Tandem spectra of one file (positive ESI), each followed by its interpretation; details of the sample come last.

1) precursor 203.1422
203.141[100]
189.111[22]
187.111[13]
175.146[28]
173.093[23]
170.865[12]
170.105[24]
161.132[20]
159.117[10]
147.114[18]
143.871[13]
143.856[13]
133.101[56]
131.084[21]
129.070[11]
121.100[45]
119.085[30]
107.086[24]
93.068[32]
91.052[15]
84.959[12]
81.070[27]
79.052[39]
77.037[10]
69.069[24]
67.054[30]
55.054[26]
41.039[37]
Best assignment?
Composition C14H19O+; not identified further.
Peak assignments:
203.141 precursor
187.111 C13H15O+ loss of CH4
161.132 C12H17+ loss of C2H2O
159.117 C12H15+ loss of C2H4O
133.101 C10H13+ loss of C4H6O
131.084 C10H11+ loss of C4H8O
129.070 C10H9+ loss of C4H10O
121.100 C9H13+ loss of C5H6O
119.085 C9H11+ loss of C5H8O
107.086 C8H11+ loss of C6H8O
81.070 C6H9+
69.069 C5H9+
67.054 C5H7+
55.054 C4H7+
41.039 C3H5+

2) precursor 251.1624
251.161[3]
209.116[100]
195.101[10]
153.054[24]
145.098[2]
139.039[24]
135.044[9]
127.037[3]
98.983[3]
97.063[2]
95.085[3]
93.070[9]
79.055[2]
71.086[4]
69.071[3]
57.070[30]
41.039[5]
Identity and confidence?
Likely formula C15H22O3 ([M+H]+, ion C15H23O3+).
Peak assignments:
251.161 precursor
209.116 C12H17O3+ loss of C3H6
195.101 C11H15O3+ loss of C4H8
153.054 C8H9O3+ loss of C7H14
139.039 C7H7O3+
135.044 C8H7O2+
93.070 C7H9+
57.070 C4H9+
41.039 C3H5+

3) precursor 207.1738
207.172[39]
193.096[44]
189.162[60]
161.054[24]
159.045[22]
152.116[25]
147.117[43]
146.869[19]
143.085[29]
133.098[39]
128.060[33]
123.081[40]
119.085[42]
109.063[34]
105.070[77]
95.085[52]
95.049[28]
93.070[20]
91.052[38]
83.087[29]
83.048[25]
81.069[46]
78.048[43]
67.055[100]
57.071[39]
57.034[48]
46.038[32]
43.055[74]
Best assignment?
Composition C14H23O+; not identified further.
Peak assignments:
207.172 precursor
189.162 C14H21+ loss of H2O
147.117 C11H15+ loss of C3H8O
123.081 C8H11O+ loss of C6H12
119.085 C9H11+ loss of C5H12O
105.070 C8H9+
95.085 C7H11+
95.049 C6H7O+
93.070 C7H9+
83.048 C5H7O+
81.069 C6H9+
67.055 C5H7+
57.071 C4H9+
57.034 C3H5O+
43.055 C3H7+

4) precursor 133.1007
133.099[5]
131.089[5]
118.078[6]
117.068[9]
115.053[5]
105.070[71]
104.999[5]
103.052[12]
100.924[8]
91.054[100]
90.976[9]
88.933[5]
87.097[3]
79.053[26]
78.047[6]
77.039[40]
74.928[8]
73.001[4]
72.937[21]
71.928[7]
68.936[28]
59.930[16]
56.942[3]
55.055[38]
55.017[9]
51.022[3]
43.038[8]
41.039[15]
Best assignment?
Composition C10H13+; not identified further.
Peak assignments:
105.070 C8H9+ loss of C2H4
91.054 C7H7+ loss of C3H6
79.053 C6H7+ loss of C4H6
77.039 C6H5+ loss of C4H8
55.055 C4H7+ loss of C6H6
41.039 C3H5+ loss of C7H8

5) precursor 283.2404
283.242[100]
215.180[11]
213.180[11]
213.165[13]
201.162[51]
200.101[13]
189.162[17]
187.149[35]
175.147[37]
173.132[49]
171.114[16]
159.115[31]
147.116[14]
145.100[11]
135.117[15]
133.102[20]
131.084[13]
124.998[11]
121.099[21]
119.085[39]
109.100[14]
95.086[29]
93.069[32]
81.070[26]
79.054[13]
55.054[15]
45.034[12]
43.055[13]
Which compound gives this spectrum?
Composition C21H31+; not identified further.
Chance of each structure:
C=CC1CCC2C3C(O)CC4CC(O)CCC4(C)C3CCC12C as [M+H-2H2O]+, p=0.21
C=CC1CCC2(O)C3CCC4CC(O)CCC4(C)C3CCC12C as [M+H-2H2O]+, p=0.07
C=C1CCC2C3CC=C4C=C(C)CCC4(C)C3CCC12C as [M+H]+, p=0.05
none of these, p=0.67
Peak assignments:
283.242 precursor
215.180 C16H23+ loss of C5H8
213.165 C16H21+ loss of C5H10
201.162 C15H21+ loss of C6H10
189.162 C14H21+ loss of C7H10
187.149 C14H19+ loss of C7H12
175.147 C13H19+
173.132 C13H17+
159.115 C12H15+
147.116 C11H15+
145.100 C11H13+
135.117 C10H15+
133.102 C10H13+
131.084 C10H11+
119.085 C9H11+
109.100 C8H13+
95.086 C7H11+
93.069 C7H9+
81.070 C6H9+
79.054 C6H7+
55.054 C4H7+
43.055 C3H7+

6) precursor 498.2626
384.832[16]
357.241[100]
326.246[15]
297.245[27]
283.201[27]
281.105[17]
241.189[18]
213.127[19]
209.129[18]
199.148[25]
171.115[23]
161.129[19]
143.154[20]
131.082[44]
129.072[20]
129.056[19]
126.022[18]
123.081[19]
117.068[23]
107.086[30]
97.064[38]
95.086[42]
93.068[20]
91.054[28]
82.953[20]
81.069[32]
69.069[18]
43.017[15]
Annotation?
Level 3: LPE 20:6 | C25H40NO7P | [M+H]+. The chain is known only by its carbons and double bonds.
Peak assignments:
357.241 C23H33O3+
283.201 C13H32O4P+
213.127 C15H17O+
209.129 C9H22O3P+
199.148 C15H19+
129.056 C6H9O3+
123.081 C8H11O+
107.086 C8H11+
97.064 C6H9O+
95.086 C7H11+
93.068 C7H9+
91.054 C7H7+
81.069 C6H9+
69.069 C5H9+
43.017 C2H3O+

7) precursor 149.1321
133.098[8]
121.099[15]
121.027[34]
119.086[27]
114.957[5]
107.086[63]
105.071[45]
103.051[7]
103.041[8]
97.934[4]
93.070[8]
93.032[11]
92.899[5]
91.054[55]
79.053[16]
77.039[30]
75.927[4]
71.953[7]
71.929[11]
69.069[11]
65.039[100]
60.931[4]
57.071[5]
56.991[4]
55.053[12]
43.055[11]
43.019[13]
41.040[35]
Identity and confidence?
Composition C11H17+; not identified further.
Peak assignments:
119.086 C9H11+ loss of C2H6
107.086 C8H11+ loss of C3H6
105.071 C8H9+ loss of C3H8
93.070 C7H9+ loss of C4H8
91.054 C7H7+ loss of C4H10
77.039 C6H5+ loss of C5H12
69.069 C5H9+ loss of C6H8
65.039 C5H5+ loss of C6H12
57.071 C4H9+ loss of C7H8
55.053 C4H7+ loss of C7H10
43.055 C3H7+
41.040 C3H5+

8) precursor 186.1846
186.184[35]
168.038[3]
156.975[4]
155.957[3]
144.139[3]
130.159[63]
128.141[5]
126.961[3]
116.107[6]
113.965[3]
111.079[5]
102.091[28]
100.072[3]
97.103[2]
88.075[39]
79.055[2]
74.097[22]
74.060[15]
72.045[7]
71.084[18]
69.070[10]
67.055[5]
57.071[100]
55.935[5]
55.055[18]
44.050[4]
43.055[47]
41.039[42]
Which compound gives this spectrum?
Likely formula C11H23NO ([M+H]+, ion C11H24NO+).
Peak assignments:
186.184 precursor
130.159 C8H20N+ loss of C3H4O
116.107 C6H14NO+ loss of C5H10
102.091 C5H12NO+ loss of C6H12
88.075 C4H10NO+ loss of C7H14
74.097 C4H12N+
74.060 C3H8NO+
72.045 C3H6NO+
71.084 C5H11+
69.070 C5H9+
67.055 C5H7+
57.071 C4H9+
55.055 C4H7+
43.055 C3H7+
41.039 C3H5+

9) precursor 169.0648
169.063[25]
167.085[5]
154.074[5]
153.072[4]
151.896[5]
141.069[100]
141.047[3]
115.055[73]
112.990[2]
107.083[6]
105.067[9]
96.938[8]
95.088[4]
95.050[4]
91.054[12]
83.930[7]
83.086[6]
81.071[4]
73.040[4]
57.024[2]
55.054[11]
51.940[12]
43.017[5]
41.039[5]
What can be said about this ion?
Likely formula C12H8O ([M+H]+, ion C12H9O+).
Chance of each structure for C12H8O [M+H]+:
Dibenzofuran, c1ccc2c(c1)oc1ccccc12, p=0.31
3-(3H-inden-4-yl)prop-2-ynal, O=CC#Cc1cccc2c1CC=C2, p=0.03
none of these, p=0.66
Peak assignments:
169.063 precursor
141.069 C11H9+ loss of CO
115.055 C9H7+ loss of C3H2O
43.017 C2H3O+

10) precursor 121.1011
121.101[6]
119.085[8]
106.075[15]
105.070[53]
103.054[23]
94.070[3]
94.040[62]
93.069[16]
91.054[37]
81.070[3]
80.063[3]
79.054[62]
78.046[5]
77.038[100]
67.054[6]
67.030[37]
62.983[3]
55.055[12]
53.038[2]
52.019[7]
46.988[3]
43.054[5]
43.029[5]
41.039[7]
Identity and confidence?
Composition C9H13+; not identified further.
Peak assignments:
121.101 precursor
105.070 C8H9+ loss of CH4
93.069 C7H9+ loss of C2H4
91.054 C7H7+ loss of C2H6
79.054 C6H7+ loss of C3H6
77.038 C6H5+ loss of C3H8
67.054 C5H7+ loss of C4H6
55.055 C4H7+ loss of C5H6
43.054 C3H7+ loss of C6H6
41.039 C3H5+ loss of C6H8

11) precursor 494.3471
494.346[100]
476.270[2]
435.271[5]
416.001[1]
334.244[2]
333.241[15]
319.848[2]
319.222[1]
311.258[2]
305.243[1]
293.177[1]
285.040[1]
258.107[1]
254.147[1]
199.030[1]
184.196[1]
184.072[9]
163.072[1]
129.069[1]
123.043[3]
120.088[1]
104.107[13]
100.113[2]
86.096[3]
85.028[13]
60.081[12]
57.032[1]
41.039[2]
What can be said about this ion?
Level 3: CAR 21:4;O2 | C28H47NO6 | [M+H]+.
Peak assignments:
494.346 precursor
435.271 C25H39O6+ loss of C3H9N
333.241 C21H33O3+
311.258 C19H35O3+
129.069 C10H9+
123.043 C7H7O2+
104.107 C5H14NO+
100.113 C6H14N+
86.096 C5H12N+
85.028 C4H5O2+
60.081 C3H10N+
57.032 C3H5O+
41.039 C3H5+

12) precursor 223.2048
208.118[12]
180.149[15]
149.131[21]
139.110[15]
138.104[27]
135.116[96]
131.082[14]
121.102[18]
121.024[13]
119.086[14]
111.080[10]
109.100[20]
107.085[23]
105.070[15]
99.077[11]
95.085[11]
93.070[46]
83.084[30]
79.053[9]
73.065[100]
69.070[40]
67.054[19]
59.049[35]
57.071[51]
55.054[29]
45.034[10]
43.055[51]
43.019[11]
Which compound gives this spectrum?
Likely formula C15H26O ([M+H]+, ion C15H27O+).
Chance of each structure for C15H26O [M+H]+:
Bisabolol, CC(C)=CCCC(C)(O)C1CC=C(C)CC1, p=0.11
nerolidol, C=CC(C)(O)CCC=C(C)CCC=C(C)C, p=0.07
6-(3-methoxybut-1-enyl)-1,4,5,5-tetramethylcyclohexene, COC(C)C=CC1C(C)=CCC(C)C1(C)C, p=0.06
none of these, p=0.76
Peak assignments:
149.131 C11H17+ loss of C4H10O
139.110 C9H15O+ loss of C6H12
135.116 C10H15+ loss of C5H12O
121.102 C9H13+
119.086 C9H11+
111.080 C7H11O+
109.100 C8H13+
107.085 C8H11+
105.070 C8H9+
95.085 C7H11+
93.070 C7H9+
83.084 C6H11+
73.065 C4H9O+
69.070 C5H9+
67.054 C5H7+
59.049 C3H7O+
57.071 C4H9+
55.054 C4H7+
45.034 C2H5O+
43.055 C3H7+
43.019 C2H3O+

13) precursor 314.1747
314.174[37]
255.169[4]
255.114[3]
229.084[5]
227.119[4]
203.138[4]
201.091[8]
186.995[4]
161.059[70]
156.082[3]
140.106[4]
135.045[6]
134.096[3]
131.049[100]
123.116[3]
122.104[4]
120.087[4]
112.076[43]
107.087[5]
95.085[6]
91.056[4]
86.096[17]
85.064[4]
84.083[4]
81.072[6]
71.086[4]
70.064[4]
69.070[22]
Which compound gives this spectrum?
Composition C19H24NO3+; not identified further. Likely class: Benzodioxoles.
Peak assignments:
314.174 precursor
229.084 C14H13O3+ loss of C5H11N
201.091 C13H13O2+
161.059 C10H9O2+
140.106 C8H14NO+
131.049 C9H7O+
112.076 C6H10NO+
95.085 C7H11+
86.096 C5H12N+
85.064 C5H9O+
70.064 C4H8N+
69.070 C5H9+

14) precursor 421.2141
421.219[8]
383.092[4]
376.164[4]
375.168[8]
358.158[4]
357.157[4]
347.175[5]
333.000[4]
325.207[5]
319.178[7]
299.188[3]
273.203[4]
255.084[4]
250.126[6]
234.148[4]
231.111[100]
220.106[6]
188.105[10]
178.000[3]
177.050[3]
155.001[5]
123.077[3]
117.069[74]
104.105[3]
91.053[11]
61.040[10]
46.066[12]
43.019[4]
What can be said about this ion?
Best ion formula, uncertain: C25H29N2O4+. Likely class: Carboxylic acids and derivatives.
Peak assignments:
375.168 C23H23N2O3+ loss of C2H6O
357.157 C23H21N2O2+ loss of C2H8O2
347.175 C22H23N2O2+ loss of C3H6O2
319.178 C21H23N2O+
231.111 C13H15N2O2+
188.105 C12H14NO+
117.069 C9H9+
91.053 C7H7+
46.066 C2H8N+

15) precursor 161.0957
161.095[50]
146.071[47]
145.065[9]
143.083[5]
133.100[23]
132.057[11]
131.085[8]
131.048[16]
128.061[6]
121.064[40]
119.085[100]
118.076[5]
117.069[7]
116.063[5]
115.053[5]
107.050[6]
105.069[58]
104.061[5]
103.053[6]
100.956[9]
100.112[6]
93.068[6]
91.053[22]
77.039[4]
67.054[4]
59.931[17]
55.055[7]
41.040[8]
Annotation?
Composition C11H13O+; not identified further.
Peak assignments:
161.095 precursor
145.065 C10H9O+ loss of CH4
133.100 C10H13+ loss of CO
131.085 C10H11+ loss of CH2O
131.048 C9H7O+ loss of C2H6
121.064 C8H9O+ loss of C3H4
119.085 C9H11+ loss of C2H2O
117.069 C9H9+ loss of C2H4O
115.053 C9H7+ loss of C2H6O
107.050 C7H7O+ loss of C4H6
105.069 C8H9+ loss of C3H4O
103.053 C8H7+ loss of C3H6O
91.053 C7H7+ loss of C4H6O
67.054 C5H7+ loss of C6H6O
55.055 C4H7+

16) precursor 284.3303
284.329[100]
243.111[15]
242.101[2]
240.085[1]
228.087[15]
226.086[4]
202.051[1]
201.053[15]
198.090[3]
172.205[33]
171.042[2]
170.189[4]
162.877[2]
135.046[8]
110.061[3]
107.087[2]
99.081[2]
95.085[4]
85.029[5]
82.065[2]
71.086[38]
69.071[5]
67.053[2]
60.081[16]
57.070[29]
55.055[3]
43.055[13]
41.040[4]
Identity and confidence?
Composition C19H42N+; not identified further.
Peak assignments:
284.329 precursor
172.205 C11H26N+
170.189 C11H24N+
71.086 C5H11+
69.071 C5H9+
60.081 C3H10N+
57.070 C4H9+
55.055 C4H7+
43.055 C3H7+
41.040 C3H5+

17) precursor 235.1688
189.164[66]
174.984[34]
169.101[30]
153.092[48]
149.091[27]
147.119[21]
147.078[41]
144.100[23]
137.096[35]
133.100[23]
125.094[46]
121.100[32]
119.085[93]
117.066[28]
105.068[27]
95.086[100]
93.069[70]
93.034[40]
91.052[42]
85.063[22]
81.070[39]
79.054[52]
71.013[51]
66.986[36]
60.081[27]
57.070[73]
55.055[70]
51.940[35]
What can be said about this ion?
Likely formula C15H22O2 ([M+H]+, ion C15H23O2+).
Chance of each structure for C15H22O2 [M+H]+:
Polygodial, CC1(C)CCCC2(C)C(C=O)C(C=O)=CCC12, p=0.12
Bakkenolide A, C=C1COC(=O)C12CC1CCCC(C)C1(C)C2, p=0.04
none of these, p=0.84
Peak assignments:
189.164 C14H21+ loss of CH2O2
169.101 C13H13+ loss of C2H10O2
153.092 C9H13O2+ loss of C6H10
137.096 C9H13O+ loss of C6H10O
133.100 C10H13+
121.100 C9H13+
119.085 C9H11+
105.068 C8H9+
95.086 C7H11+
93.069 C7H9+
93.034 C6H5O+
85.063 C5H9O+
81.070 C6H9+
79.054 C6H7+
71.013 C3H3O2+
57.070 C4H9+
55.055 C4H7+

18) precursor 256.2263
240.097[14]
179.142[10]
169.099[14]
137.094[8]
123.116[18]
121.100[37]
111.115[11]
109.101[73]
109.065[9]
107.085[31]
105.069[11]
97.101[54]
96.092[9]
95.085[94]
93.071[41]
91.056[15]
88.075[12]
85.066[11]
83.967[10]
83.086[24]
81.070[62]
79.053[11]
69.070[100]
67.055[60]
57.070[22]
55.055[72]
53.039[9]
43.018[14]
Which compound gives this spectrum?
Composition C15H30NO2+; not identified further.
Peak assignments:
179.142 C12H19O+ loss of C3H11NO
123.116 C9H15+
121.100 C9H13+
109.101 C8H13+
109.065 C7H9O+
107.085 C8H11+
105.069 C8H9+
97.101 C7H13+
95.085 C7H11+
93.071 C7H9+
85.066 C5H9O+
83.086 C6H11+
81.070 C6H9+
79.053 C6H7+
69.070 C5H9+
67.055 C5H7+
57.070 C4H9+
55.055 C4H7+
53.039 C4H5+
43.018 C2H3O+

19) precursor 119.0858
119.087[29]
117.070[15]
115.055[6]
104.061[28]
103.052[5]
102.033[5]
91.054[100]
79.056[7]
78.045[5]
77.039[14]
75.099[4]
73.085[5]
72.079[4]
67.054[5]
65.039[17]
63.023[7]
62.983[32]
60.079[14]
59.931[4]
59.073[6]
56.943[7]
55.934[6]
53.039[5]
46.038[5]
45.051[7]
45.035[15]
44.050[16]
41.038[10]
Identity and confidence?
Composition C9H11+; not identified further.
Peak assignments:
91.054 C7H7+ loss of C2H4
77.039 C6H5+ loss of C3H6
67.054 C5H7+ loss of C4H4
65.039 C5H5+ loss of C4H6
63.023 C5H3+ loss of C4H8
53.039 C4H5+ loss of C5H6
41.038 C3H5+ loss of C6H6

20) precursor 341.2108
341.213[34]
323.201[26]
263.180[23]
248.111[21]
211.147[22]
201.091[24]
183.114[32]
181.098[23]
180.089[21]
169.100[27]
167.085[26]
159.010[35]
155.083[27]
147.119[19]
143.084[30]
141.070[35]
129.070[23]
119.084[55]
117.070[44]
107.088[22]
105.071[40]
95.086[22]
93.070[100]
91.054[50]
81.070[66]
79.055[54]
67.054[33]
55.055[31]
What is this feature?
Composition C22H29O3+; not identified further.
Peak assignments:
341.213 precursor
323.201 C22H27O2+ loss of H2O
263.180 C20H23+ loss of C2H6O3
211.147 C16H19+
201.091 C13H13O2+
169.100 C13H13+
167.085 C13H11+
141.070 C11H9+
129.070 C10H9+
119.084 C9H11+
117.070 C9H9+
95.086 C7H11+
93.070 C7H9+
91.054 C7H7+
81.070 C6H9+
67.054 C5H7+
55.055 C4H7+

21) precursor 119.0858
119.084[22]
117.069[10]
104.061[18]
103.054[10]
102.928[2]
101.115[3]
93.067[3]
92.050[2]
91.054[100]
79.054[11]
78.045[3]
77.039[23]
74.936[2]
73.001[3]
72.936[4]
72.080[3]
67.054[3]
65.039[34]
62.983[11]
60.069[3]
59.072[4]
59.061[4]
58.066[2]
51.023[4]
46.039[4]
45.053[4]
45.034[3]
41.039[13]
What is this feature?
Composition C9H11+; not identified further. Likely class: Benzene and substituted derivatives.
Peak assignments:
119.084 precursor
103.054 C8H7+ loss of CH4
91.054 C7H7+ loss of C2H4
79.054 C6H7+ loss of C3H4
77.039 C6H5+ loss of C3H6
65.039 C5H5+ loss of C4H6
51.023 C4H3+ loss of C5H8
41.039 C3H5+ loss of C6H6

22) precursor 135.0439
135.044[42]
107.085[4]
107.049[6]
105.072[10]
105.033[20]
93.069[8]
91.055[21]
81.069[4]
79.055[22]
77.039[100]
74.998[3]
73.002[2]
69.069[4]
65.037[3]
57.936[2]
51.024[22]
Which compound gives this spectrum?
Composition C8H7O2+; not identified further.
Peak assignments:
135.044 precursor
107.049 C7H7O+ loss of CO
105.033 C7H5O+ loss of CH2O
91.055 C7H7+ loss of CO2
79.055 C6H7+ loss of C2O2
77.039 C6H5+ loss of C2H2O2
51.024 C4H3+ loss of C4H4O2

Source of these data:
Source: Homo sapiens
Instrument: 6545 Q-TOF LC/MS
Study: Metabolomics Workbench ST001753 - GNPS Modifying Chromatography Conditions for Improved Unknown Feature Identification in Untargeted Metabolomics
Keywords: GNPS
